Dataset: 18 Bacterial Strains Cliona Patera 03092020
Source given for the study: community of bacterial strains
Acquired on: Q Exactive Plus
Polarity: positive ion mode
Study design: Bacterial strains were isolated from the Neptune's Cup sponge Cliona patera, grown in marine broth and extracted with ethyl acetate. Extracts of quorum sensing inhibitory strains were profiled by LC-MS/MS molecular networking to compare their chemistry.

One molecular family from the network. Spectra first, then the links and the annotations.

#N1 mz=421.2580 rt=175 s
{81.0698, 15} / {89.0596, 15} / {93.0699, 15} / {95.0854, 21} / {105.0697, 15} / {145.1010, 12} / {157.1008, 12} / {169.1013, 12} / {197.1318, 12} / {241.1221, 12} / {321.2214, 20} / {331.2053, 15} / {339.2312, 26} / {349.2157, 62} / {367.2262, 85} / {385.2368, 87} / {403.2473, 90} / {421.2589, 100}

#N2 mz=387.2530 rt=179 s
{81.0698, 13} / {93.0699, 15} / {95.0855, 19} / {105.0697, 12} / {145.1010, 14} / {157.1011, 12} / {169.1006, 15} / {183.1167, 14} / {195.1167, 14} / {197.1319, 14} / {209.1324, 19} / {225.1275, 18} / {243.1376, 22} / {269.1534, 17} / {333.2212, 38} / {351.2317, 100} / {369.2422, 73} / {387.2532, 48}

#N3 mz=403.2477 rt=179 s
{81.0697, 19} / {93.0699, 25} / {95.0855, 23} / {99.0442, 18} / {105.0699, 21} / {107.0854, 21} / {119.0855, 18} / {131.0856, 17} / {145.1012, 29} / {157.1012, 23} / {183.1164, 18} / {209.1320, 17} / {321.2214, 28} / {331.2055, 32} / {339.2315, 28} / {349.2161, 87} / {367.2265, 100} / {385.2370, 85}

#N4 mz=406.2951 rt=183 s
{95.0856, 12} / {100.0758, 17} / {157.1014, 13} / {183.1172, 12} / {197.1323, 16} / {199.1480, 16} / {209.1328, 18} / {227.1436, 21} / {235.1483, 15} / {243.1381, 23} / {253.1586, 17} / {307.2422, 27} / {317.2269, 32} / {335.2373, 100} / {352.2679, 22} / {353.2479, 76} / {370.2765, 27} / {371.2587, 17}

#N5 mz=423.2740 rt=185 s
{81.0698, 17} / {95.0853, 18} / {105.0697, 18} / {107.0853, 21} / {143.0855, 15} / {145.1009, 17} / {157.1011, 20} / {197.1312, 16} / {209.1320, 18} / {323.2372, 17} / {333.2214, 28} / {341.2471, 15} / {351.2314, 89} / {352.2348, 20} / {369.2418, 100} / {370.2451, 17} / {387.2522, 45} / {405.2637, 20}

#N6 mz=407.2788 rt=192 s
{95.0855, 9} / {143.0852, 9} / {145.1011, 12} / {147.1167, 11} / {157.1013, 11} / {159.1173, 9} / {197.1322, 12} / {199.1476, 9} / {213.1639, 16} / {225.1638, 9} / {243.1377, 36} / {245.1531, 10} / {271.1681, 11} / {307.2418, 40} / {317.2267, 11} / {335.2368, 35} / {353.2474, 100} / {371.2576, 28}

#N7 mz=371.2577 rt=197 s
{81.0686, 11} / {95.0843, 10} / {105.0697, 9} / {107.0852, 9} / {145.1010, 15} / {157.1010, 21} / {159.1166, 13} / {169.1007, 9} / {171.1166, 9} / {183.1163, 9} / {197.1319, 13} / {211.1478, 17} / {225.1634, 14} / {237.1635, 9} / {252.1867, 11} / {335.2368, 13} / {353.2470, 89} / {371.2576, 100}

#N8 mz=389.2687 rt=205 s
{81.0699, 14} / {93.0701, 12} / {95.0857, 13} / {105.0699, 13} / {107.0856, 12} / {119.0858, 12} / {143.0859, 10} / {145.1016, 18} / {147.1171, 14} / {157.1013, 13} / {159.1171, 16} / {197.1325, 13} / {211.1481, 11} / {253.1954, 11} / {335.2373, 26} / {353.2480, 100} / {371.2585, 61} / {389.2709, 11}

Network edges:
N8 to N6: +18.0100, +H2O
N4 to N6: +0.9837, +O -HN
N6 to N5: +15.9952, +O
N6 to N1: +13.9792, +O -H2
N7 to N6: +36.0211, +H4O2
N2 to N8: +2.0157, +H2
N8 to N3: +13.9790, +O -H2

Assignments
N6: [M+H]+ of 3-alpha-7-beta-12-keto (C24H38O5); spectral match. CC(CCC(=O)O)C1CCC2C3C(O)CC4CC(O)CCC4(C)C3CC(=O)C12C. Compound class: Lipids and lipid-like molecules > Steroids and steroid derivatives.
N8: Ion formula C24H37O4+; adduct and structure open. Class: Steroids and steroid derivatives.
N4: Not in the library, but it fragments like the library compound (CC(CCC(=O)OCCN)C1CCC2C3C(O)CC4CC(O)CCC4(C)C3CC(=O)C12C) offset by -44.0262 = -C2H4O. Formula C24H39NO4, [M+H]+. Treat the relationship as a lead only.
N5: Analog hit: 3-alpha-7-beta-12-keto | CC(CCC(=O)O)C1CCC2C3C(O)CC4CC(O)CCC4(C)C3CC(=O)C12C | [M+H]+ | delta +15.9949 | +O. So [M+H]+ of C24H38O6. The scaffold is a hypothesis.
N1: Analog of Dehydrocholic acid (CC(CCC(=O)O)C1CCC2C3C(=O)CC4CC(=O)CCC4(C)C3CC(=O)C12C); mass difference +18.0106, +H2O. That gives C24H37O6+. Suggests water added: a hydrated form, or a less dehydrated ion of the same compound. The formula is firmer than the structure.
N7: Ion formula C24H35O3+; adduct and structure open. Class: Steroids and steroid derivatives. May be an in-source fragment.
N2: Ion formula C24H35O4+; adduct and structure open. Class: Steroids and steroid derivatives.
N3: Ion formula C24H35O5+; adduct and structure open. Class: Steroids and steroid derivatives. Possibly an in-source product of N1.
